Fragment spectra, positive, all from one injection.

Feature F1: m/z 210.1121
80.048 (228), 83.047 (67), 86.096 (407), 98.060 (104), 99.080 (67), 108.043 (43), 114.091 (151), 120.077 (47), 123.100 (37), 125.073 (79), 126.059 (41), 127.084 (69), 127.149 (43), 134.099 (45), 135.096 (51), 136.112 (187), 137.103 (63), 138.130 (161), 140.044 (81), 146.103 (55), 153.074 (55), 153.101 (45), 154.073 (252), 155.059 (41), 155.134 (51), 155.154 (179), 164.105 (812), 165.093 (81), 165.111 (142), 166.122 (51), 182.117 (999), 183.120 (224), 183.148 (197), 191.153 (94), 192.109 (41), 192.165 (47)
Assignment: The ion is C11H16NO3+. tR 187 s.

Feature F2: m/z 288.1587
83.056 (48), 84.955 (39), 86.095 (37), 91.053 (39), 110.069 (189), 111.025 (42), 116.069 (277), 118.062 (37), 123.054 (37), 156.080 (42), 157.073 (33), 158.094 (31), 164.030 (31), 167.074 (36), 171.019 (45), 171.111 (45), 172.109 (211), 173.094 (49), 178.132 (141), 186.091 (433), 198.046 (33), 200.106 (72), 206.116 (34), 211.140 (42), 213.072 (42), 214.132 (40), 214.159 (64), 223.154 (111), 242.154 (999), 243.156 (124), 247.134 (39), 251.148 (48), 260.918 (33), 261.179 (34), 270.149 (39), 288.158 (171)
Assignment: Assigned ions: 242.154 C16H20NO+, 186.091 C12H12NO+, 172.109 C12H14N+, 116.069 C5H10NO2+. C17H22NO3+; most likely C17H21NO3 as [M+H]+. No structure assigned. tR 214 s.

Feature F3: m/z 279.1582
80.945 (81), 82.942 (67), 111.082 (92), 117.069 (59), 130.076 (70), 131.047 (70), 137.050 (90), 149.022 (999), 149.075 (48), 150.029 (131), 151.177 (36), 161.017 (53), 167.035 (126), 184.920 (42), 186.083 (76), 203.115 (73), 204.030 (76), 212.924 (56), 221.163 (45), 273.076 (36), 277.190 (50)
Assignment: C16H23O4+; most likely C16H22O4 as [M+H]+. No structure assigned. Likely class: Benzene and substituted derivatives. tR 301 s.

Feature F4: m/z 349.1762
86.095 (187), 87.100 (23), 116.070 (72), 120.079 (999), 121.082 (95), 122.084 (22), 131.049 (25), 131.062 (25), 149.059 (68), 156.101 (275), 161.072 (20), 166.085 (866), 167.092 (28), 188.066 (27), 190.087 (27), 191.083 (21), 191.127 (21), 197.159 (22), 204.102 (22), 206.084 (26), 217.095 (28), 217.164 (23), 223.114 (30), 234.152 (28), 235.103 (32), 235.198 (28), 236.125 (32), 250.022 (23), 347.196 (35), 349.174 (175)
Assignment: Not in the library, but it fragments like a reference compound (CCCC=CC(=O)NC(Cc1ccccc1)C(=O)O) offset by +87.0320 = +C3H5NO2. That gives C18H24N2O5 ([M+H]+). The scaffold is a hypothesis. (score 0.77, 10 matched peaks). tR 186 s.

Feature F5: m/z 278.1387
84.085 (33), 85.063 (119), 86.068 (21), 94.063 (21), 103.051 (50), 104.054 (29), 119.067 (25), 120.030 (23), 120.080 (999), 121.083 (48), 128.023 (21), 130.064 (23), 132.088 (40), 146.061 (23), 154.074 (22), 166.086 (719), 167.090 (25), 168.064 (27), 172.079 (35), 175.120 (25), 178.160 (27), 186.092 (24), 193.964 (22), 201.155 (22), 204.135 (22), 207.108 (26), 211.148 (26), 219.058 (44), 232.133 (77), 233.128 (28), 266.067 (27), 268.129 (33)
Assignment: C15H20NO4+; most likely C15H19NO4 as [M+H]+. No structure assigned. Likely class: Carboxylic acids and derivatives. tR 206 s.
Possible structures for C15H19NO4 [M+H]+ (probability): 0.07 CC(C)CC(=O)C(=O)NC(Cc1ccccc1)C(=O)O (in silico); 0.05 2-(5-oxohexanoylamino)-3-phenylpropanoic acid, CC(=O)CCCC(=O)NC(Cc1ccccc1)C(=O)O; 0.88 not listed

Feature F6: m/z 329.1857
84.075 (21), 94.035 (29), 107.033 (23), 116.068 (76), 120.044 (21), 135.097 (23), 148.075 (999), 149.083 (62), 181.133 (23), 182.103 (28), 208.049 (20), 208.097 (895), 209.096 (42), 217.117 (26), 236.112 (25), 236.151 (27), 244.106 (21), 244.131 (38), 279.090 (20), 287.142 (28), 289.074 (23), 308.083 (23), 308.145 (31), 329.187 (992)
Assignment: Best ion formula, uncertain: C19H25N2O3+. tR 212 s.

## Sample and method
Source: Staphylococcus epidermidis
Instrument: maXis 4G
Preparation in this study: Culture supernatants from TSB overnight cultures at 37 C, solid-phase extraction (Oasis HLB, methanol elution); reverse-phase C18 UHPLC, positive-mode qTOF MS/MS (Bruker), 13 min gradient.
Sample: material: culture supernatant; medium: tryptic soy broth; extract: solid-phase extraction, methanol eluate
Study: AMG Bloom Attack
